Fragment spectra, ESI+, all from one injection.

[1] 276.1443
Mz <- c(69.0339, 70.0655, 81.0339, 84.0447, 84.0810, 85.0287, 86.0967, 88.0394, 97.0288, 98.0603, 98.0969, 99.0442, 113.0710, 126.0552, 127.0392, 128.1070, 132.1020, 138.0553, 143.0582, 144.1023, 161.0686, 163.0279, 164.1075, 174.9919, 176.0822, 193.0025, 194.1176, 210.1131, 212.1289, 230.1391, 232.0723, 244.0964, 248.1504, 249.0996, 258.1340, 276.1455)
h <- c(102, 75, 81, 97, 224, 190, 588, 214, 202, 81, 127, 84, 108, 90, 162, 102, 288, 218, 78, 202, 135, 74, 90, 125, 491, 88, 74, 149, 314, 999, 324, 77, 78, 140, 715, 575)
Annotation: The ion is C12H22NO6+. Likely class: Carboxylic acids and derivatives. Retention time: 0.4 min.
Candidates for C12H23NO7 [M+H-H2O]+, with the chance of each: 14% CC(C)CC(NCC(=O)C(O)C(O)C(O)CO)C(=O)O; 86% other
Peak formulas, by exact mass: 69.0339 C4H5O+; 70.0655 C4H8N+; 81.0339 C5H5O+; 84.0447 C4H6NO+; 84.0810 C5H10N+; 85.0287 C4H5O2+; 86.0967 C5H12N+; 88.0394 C3H6NO2+; 97.0288 C5H5O2+; 98.0603 C5H8NO+; 98.0969 C6H12N+; 99.0442 C5H7O2+; 126.0552 C6H8NO2+; 127.0392 C6H7O3+; 128.1070 C7H14NO+; 132.1020 C6H14NO2+; 138.0553 C7H8NO2+; 144.1023 C7H14NO2+; 164.1075 C10H14NO+; 194.1176 C11H16NO2+; 210.1131 C11H16NO3+; 212.1289 C11H18NO3+; 230.1391 C11H20NO4+; 248.1504 C11H22NO5+; 258.1340 C12H20NO5+; 276.1455 C12H22NO6+ precursor

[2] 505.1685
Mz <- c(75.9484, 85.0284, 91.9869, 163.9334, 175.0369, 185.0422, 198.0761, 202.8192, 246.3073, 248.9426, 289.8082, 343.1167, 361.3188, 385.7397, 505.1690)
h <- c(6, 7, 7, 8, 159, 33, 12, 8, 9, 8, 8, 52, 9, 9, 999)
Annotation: Likely formula C23H30O11 ([M+Na]+, ion C23H30NaO11+). Retention time: 0.7 min.
Peak formulas, by exact mass: 85.0284 C4H5O2+; 175.0369 C8H8NaO3+; 185.0422 C6H10NaO5+; 343.1167 C17H20NaO6+; 505.1690 C23H30NaO11+ precursor

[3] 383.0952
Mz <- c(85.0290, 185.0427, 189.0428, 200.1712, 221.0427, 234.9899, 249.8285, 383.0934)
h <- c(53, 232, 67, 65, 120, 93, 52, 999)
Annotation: Likely formula C15H20O10 ([M+Na]+, ion C15H20NaO10+). Retention time: 0.7 min.
Candidates for C15H20O10 [M+Na]+, with the chance of each: 14% Glucosyringic acid, COc1cc(C(=O)O)cc(OC)c1OC1OC(CO)C(O)C(O)C1O; 8% Benzoic acid + 1O, 2MeO, O-Hex, COc1cc(C(=O)OC2OC(CO)C(O)C(O)C2O)cc(OC)c1O; 3% COc1cc(C(=O)OC2OC(CO)C(O)C(O)C2O)cc(O)c1OC; 75% other
Peak formulas, by exact mass: 85.0290 C4H5O2+; 185.0427 C6H10NaO5+; 221.0427 C9H10NaO5+; 383.0934 C15H20NaO10+ precursor

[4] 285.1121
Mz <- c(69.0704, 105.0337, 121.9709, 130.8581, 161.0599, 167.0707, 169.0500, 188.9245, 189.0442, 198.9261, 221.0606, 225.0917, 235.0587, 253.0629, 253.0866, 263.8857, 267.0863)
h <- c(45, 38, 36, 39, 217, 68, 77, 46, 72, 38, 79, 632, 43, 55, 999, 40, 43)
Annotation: The ion is C17H17O4+. Retention time: 0.7 min.
Peak formulas, by exact mass: 69.0704 C5H9+; 161.0599 C10H9O2+; 167.0707 C9H11O3+; 169.0500 C8H9O4+; 221.0606 C15H9O2+; 225.0917 C15H13O2+; 253.0866 C16H13O3+

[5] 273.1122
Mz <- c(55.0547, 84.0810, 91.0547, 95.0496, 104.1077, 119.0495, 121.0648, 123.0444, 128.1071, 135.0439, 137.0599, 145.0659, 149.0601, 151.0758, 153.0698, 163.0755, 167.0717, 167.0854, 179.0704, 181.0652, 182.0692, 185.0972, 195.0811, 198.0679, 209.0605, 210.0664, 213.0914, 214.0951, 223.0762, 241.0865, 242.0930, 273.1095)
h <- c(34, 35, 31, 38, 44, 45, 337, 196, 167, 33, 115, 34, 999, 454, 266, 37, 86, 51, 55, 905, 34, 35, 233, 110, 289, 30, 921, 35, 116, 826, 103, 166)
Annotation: Likely formula C16H16O4 ([M+H]+, ion C16H17O4+). Likely class: Stilbenes. Retention time: 0.8 min.
Candidates for C16H16O4 [M+H]+, with the chance of each: 9% 3,3'-dimethoxystilbene-4,4'-diol, COc1cc(C=Cc2ccc(O)c(OC)c2)ccc1O; 7% COc1ccc(C=Cc2ccc(OC)c(O)c2)cc1O; 84% other
Peak formulas, by exact mass: 119.0495 C8H7O+; 121.0648 C8H9O+; 123.0444 C7H7O2+; 137.0599 C8H9O2+; 149.0601 C9H9O2+; 151.0758 C9H11O2+; 153.0698 C12H9+; 167.0854 C13H11+; 179.0704 C10H11O3+; 181.0652 C13H9O+; 195.0811 C14H11O+; 198.0679 C13H10O2+•; 209.0605 C14H9O2+; 213.0914 C14H13O2+; 223.0762 C15H11O2+; 241.0865 C15H13O3+; 273.1095 C16H17O4+ precursor

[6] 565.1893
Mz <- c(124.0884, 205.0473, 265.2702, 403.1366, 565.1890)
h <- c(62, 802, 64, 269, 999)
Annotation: The ion is C25H34NaO13+. Retention time: 1.2 min.
Peak formulas, by exact mass: 205.0473 C9H10NaO4+; 403.1366 C19H24NaO8+; 565.1890 C25H34NaO13+ precursor

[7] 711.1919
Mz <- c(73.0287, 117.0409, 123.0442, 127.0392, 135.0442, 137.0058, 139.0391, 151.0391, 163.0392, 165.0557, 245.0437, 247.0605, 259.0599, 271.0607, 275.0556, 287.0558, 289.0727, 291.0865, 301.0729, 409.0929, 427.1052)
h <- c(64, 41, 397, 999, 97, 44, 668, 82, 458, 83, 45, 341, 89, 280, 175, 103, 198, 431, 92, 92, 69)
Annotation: Likely formula C35H34O16 ([M+H]+, ion C35H35O16+). Likely class: Flavonoids. Retention time: 1.6 min.
Candidates for C35H34O16 [M+H]+, with the chance of each: 16% Oc1cc(O)c2c(c1)OC(c1ccc(O)c(O)c1)C(OC1OCC(O)C(O)C1O)C2c1c(O)cc(O)c2c1OC(c1ccc(O)c(O)c1)C(O)C2 (in silico); 6% Oc1cc(O)c2c(c1)OC(c1ccc(O)c(O)c1)C(O)C2c1c(OC2OCC(O)C(O)C2O)cc(O)c2c1OC(c1ccc(O)c(O)c1)C(O)C2; 78% other
Peak formulas, by exact mass: 73.0287 C3H5O2+; 123.0442 C7H7O2+; 127.0392 C6H7O3+; 135.0442 C8H7O2+; 139.0391 C7H7O3+; 151.0391 C8H7O3+; 163.0392 C9H7O3+; 165.0557 C9H9O3+; 247.0605 C13H11O5+; 259.0599 C14H11O5+; 271.0607 C15H11O5+; 275.0556 C14H11O6+; 287.0558 C15H11O6+; 291.0865 C15H15O6+; 409.0929 C22H17O8+

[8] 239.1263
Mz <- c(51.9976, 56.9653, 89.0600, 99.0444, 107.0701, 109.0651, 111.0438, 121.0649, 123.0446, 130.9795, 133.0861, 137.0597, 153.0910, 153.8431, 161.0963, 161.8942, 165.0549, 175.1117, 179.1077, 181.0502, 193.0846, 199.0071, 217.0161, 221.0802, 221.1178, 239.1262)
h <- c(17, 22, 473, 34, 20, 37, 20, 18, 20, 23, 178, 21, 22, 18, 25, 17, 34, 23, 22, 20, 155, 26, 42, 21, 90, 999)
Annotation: Likely formula C11H20O4 ([M+Na]+, ion C11H20NaO4+). Retention time: 1.7 min.
Peak formulas, by exact mass: 89.0600 C4H9O2+; 99.0444 C5H7O2+; 107.0701 C4H11O3+; 109.0651 C7H9O+; 111.0438 C6H7O2+; 123.0446 C7H7O2+; 133.0861 C6H13O3+; 137.0597 C8H9O2+; 153.0910 C9H13O2+; 161.0963 C11H13O+; 179.1077 C11H15O2+; 193.0846 C9H14NaO3+; 239.1262 C11H20NaO4+ precursor

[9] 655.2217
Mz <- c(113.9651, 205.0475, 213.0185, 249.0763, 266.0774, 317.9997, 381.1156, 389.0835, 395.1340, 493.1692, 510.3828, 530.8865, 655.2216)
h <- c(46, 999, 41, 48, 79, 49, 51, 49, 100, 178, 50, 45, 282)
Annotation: Likely formula C28H40O16 ([M+Na]+, ion C28H40NaO16+). Retention time: 1.8 min.
Peak formulas, by exact mass: 205.0475 C9H10NaO4+; 249.0763 C13H13O5+; 381.1156 C16H22NaO9+; 389.0835 C17H18NaO9+; 395.1340 C19H23O9+; 493.1692 C22H30NaO11+; 655.2216 C28H40NaO16+ precursor

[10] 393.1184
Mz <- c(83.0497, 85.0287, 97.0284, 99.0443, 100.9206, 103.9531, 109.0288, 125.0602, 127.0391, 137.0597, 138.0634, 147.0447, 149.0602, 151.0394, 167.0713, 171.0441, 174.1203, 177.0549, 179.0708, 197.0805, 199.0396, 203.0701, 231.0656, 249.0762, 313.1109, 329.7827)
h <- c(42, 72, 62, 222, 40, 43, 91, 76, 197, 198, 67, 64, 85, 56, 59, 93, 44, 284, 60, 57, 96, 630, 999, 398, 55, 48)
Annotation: Best ion formula, uncertain: C19H21O9+. Another ion of the same compound would help confirm this. Retention time: 2.1 min.
Peak formulas, by exact mass: 83.0497 C5H7O+; 85.0287 C4H5O2+; 97.0284 C5H5O2+; 99.0443 C5H7O2+; 109.0288 C6H5O2+; 125.0602 C7H9O2+; 127.0391 C6H7O3+; 137.0597 C8H9O2+; 147.0447 C9H7O2+; 149.0602 C9H9O2+; 151.0394 C8H7O3+; 167.0713 C9H11O3+; 171.0441 C11H7O2+; 177.0549 C10H9O3+; 179.0708 C10H11O3+; 197.0805 C10H13O4+; 199.0396 C12H7O3+; 203.0701 C12H11O3+; 231.0656 C13H11O4+; 249.0762 C13H13O5+

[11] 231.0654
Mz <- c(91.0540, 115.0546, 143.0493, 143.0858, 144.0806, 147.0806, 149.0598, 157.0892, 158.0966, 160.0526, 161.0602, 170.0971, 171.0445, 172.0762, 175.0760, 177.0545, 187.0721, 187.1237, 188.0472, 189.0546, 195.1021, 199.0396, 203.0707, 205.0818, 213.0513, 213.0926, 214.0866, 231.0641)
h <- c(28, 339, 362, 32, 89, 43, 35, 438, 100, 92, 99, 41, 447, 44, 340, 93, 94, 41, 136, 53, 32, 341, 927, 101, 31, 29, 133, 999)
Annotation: The ion is C13H11O4+. Retention time: 2.1 min.
Peak formulas, by exact mass: 115.0546 C9H7+; 143.0493 C10H7O+; 147.0806 C10H11O+; 161.0602 C10H9O2+; 171.0445 C11H7O2+; 175.0760 C11H11O2+; 177.0545 C10H9O3+; 188.0472 C11H8O3+•; 189.0546 C11H9O3+; 199.0396 C12H7O3+; 203.0707 C12H11O3+; 231.0641 C13H11O4+ precursor

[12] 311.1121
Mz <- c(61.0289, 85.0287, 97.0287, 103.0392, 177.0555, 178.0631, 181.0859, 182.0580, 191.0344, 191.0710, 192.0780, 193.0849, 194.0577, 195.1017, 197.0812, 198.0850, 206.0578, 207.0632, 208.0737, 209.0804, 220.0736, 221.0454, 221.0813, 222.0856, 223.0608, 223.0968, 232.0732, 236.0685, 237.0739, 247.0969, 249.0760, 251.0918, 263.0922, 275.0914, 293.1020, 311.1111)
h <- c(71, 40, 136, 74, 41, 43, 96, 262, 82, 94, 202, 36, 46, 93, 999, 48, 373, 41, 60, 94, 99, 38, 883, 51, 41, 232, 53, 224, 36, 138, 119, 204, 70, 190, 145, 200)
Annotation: The ion is C15H19O7+. Retention time: 2.1 min.
Peak formulas, by exact mass: 61.0289 C2H5O2+; 85.0287 C4H5O2+; 97.0287 C5H5O2+; 103.0392 C4H7O3+; 177.0555 C10H9O3+; 181.0859 C10H13O3+; 182.0580 C9H10O4+•; 191.0344 C10H7O4+; 191.0710 C11H11O3+; 192.0780 C11H12O3+•; 195.1017 C11H15O3+; 197.0812 C10H13O4+; 206.0578 C11H10O4+•; 209.0804 C11H13O4+; 221.0813 C12H13O4+; 223.0608 C11H11O5+; 223.0968 C12H15O4+; 236.0685 C12H12O5+•; 247.0969 C14H15O4+; 249.0760 C13H13O5+; 251.0918 C13H15O5+; 263.0922 C14H15O5+; 275.0914 C15H15O5+; 293.1020 C15H17O6+; 311.1111 C15H19O7+ precursor

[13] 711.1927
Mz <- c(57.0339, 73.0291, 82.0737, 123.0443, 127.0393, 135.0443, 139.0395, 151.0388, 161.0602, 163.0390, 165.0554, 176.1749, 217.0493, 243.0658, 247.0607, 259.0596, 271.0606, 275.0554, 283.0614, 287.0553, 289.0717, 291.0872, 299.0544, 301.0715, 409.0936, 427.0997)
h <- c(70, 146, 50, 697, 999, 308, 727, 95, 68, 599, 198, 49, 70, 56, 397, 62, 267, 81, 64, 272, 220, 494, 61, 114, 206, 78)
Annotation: Likely formula C35H34O16 ([M+H]+, ion C35H35O16+). Likely class: Flavonoids. Retention time: 2.2 min.
Candidates for C35H34O16 [M+H]+, with the chance of each: 16% Oc1cc(O)c2c(c1)OC(c1ccc(O)c(O)c1)C(OC1OCC(O)C(O)C1O)C2c1c(O)cc(O)c2c1OC(c1ccc(O)c(O)c1)C(O)C2 (in silico); 6% Oc1cc(O)c2c(c1)OC(c1ccc(O)c(O)c1)C(O)C2c1c(OC2OCC(O)C(O)C2O)cc(O)c2c1OC(c1ccc(O)c(O)c1)C(O)C2; 78% other
Peak formulas, by exact mass: 57.0339 C3H5O+; 73.0291 C3H5O2+; 123.0443 C7H7O2+; 127.0393 C6H7O3+; 135.0443 C8H7O2+; 139.0395 C7H7O3+; 151.0388 C8H7O3+; 161.0602 C10H9O2+; 163.0390 C9H7O3+; 165.0554 C9H9O3+; 217.0493 C12H9O4+; 243.0658 C14H11O4+; 247.0607 C13H11O5+; 259.0596 C14H11O5+; 271.0606 C15H11O5+; 275.0554 C14H11O6+; 283.0614 C16H11O5+; 287.0553 C15H11O6+; 289.0717 C15H13O6+; 291.0872 C15H15O6+; 299.0544 C16H11O6+; 301.0715 C16H13O6+; 409.0936 C22H17O8+

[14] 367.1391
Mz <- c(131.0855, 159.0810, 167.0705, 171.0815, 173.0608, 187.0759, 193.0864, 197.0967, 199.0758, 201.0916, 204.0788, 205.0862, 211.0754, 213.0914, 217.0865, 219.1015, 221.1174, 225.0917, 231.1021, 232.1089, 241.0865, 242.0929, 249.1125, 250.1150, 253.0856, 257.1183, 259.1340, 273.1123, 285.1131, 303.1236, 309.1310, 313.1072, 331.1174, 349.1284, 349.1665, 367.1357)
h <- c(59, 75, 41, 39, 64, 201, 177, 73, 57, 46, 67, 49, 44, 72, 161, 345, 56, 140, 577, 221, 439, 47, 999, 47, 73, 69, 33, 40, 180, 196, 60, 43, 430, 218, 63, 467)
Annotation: Likely formula C18H22O8 ([M+H]+, ion C18H23O8+). Retention time: 2.3 min.
Peak formulas, by exact mass: 131.0855 C10H11+; 159.0810 C11H11O+; 167.0705 C9H11O3+; 173.0608 C11H9O2+; 187.0759 C12H11O2+; 193.0864 C11H13O3+; 197.0967 C14H13O+; 199.0758 C13H11O2+; 201.0916 C13H13O2+; 205.0862 C12H13O3+; 213.0914 C14H13O2+; 217.0865 C13H13O3+; 219.1015 C13H15O3+; 221.1174 C13H17O3+; 225.0917 C15H13O2+; 231.1021 C14H15O3+; 232.1089 C14H16O3+•; 241.0865 C15H13O3+; 249.1125 C14H17O4+; 253.0856 C16H13O3+; 257.1183 C16H17O3+; 285.1131 C17H17O4+; 303.1236 C17H19O5+; 313.1072 C18H17O5+; 331.1174 C18H19O6+; 349.1284 C18H21O7+; 367.1357 C18H23O8+ precursor

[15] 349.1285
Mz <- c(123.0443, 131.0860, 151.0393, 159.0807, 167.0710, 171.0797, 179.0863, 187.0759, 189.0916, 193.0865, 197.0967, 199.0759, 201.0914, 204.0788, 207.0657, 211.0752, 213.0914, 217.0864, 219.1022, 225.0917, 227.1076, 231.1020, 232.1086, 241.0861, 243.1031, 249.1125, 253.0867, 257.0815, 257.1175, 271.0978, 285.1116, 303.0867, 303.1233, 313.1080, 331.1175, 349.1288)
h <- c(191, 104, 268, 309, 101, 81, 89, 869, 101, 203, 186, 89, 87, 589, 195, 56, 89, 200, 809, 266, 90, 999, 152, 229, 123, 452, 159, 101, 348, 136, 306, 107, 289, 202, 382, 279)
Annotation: The ion is C18H21O7+. Retention time: 2.3 min.
Peak formulas, by exact mass: 123.0443 C7H7O2+; 131.0860 C10H11+; 151.0393 C8H7O3+; 159.0807 C11H11O+; 167.0710 C9H11O3+; 179.0863 C14H11+; 187.0759 C12H11O2+; 189.0916 C12H13O2+; 193.0865 C11H13O3+; 197.0967 C14H13O+; 199.0759 C13H11O2+; 201.0914 C13H13O2+; 204.0788 C12H12O3+•; 207.0657 C11H11O4+; 211.0752 C14H11O2+; 213.0914 C14H13O2+; 217.0864 C13H13O3+; 219.1022 C13H15O3+; 225.0917 C15H13O2+; 227.1076 C15H15O2+; 231.1020 C14H15O3+; 241.0861 C15H13O3+; 249.1125 C14H17O4+; 253.0867 C16H13O3+; 257.0815 C15H13O4+; 257.1175 C16H17O3+; 271.0978 C16H15O4+; 285.1116 C17H17O4+; 303.0867 C16H15O6+; 303.1233 C17H19O5+; 313.1080 C18H17O5+; 331.1175 C18H19O6+; 349.1288 C18H21O7+ precursor

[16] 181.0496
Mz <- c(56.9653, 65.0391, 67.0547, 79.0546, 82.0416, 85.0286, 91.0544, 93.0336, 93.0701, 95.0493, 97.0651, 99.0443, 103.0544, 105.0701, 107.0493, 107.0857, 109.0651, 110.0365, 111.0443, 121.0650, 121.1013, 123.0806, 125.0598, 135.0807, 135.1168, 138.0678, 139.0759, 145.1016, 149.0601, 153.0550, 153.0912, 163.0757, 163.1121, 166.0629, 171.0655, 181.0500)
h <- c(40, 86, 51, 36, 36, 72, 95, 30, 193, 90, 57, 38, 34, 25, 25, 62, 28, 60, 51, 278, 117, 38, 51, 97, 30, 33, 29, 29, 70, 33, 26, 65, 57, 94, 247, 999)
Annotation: The ion is C9H9O4+. May be an in-source fragment. Retention time: 2.5 min.
Peak formulas, by exact mass: 65.0391 C5H5+; 67.0547 C5H7+; 79.0546 C6H7+; 85.0286 C4H5O2+; 91.0544 C7H7+; 93.0336 C6H5O+; 93.0701 C7H9+; 95.0493 C6H7O+; 97.0651 C6H9O+; 99.0443 C5H7O2+; 103.0544 C8H7+; 107.0493 C7H7O+; 109.0651 C7H9O+; 110.0365 C6H6O2+•; 111.0443 C6H7O2+; 125.0598 C7H9O2+; 153.0550 C8H9O3+; 181.0500 C9H9O4+ precursor

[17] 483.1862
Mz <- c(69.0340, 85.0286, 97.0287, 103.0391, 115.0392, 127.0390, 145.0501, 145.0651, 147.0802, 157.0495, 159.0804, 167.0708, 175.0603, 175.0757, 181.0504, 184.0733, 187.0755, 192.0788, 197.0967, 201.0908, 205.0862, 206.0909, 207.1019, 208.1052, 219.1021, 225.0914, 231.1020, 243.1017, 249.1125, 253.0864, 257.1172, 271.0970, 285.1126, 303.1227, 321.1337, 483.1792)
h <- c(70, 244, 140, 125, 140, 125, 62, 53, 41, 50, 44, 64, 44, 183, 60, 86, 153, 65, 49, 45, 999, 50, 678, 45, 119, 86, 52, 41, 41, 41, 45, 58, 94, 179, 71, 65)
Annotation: Best ion formula, uncertain: C23H31O11+. Another ion of the same compound would help confirm this. Retention time: 2.8 min.
Peak formulas, by exact mass: 69.0340 C4H5O+; 85.0286 C4H5O2+; 97.0287 C5H5O2+; 103.0391 C4H7O3+; 115.0392 C5H7O3+; 127.0390 C6H7O3+; 145.0501 C6H9O4+; 145.0651 C10H9O+; 147.0802 C10H11O+; 157.0495 C7H9O4+; 159.0804 C11H11O+; 167.0708 C9H11O3+; 175.0603 C7H11O5+; 175.0757 C11H11O2+; 181.0504 C9H9O4+; 187.0755 C12H11O2+; 197.0967 C14H13O+; 201.0908 C13H13O2+; 205.0862 C12H13O3+; 207.1019 C12H15O3+; 219.1021 C13H15O3+; 225.0914 C15H13O2+; 231.1020 C14H15O3+; 243.1017 C15H15O3+; 249.1125 C14H17O4+; 253.0864 C16H13O3+; 257.1172 C16H17O3+; 271.0970 C16H15O4+; 285.1126 C17H17O4+; 303.1227 C17H19O5+; 321.1337 C17H21O6+

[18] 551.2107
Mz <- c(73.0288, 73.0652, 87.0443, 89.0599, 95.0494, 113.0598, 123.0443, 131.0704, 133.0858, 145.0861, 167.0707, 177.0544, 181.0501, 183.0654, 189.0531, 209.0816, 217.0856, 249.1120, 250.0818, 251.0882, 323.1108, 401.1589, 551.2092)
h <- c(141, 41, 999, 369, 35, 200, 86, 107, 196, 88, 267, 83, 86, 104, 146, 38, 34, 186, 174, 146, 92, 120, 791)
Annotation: Likely formula C25H36O12 ([M+Na]+, ion C25H36NaO12+). Retention time: 2.9 min.
Peak formulas, by exact mass: 73.0288 C3H5O2+; 73.0652 C4H9O+; 87.0443 C4H7O2+; 89.0599 C4H9O2+; 113.0598 C6H9O2+; 123.0443 C7H7O2+; 131.0704 C6H11O3+; 133.0858 C6H13O3+; 145.0861 C7H13O3+; 167.0707 C9H11O3+; 177.0544 C10H9O3+; 181.0501 C9H9O4+; 183.0654 C9H11O4+; 189.0531 C9H10NaO3+; 249.1120 C14H17O4+; 250.0818 C11H15NaO5+•; 323.1108 C14H20NaO7+; 551.2092 C25H36NaO12+ precursor

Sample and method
Organism or sample type: Homo sapiens
Acquired on: Q Exactive
Run details: method: C18 RP-UHPLC Q Exactive positive; material: feces; extract: 90% methanol; swab type: S2
Dataset: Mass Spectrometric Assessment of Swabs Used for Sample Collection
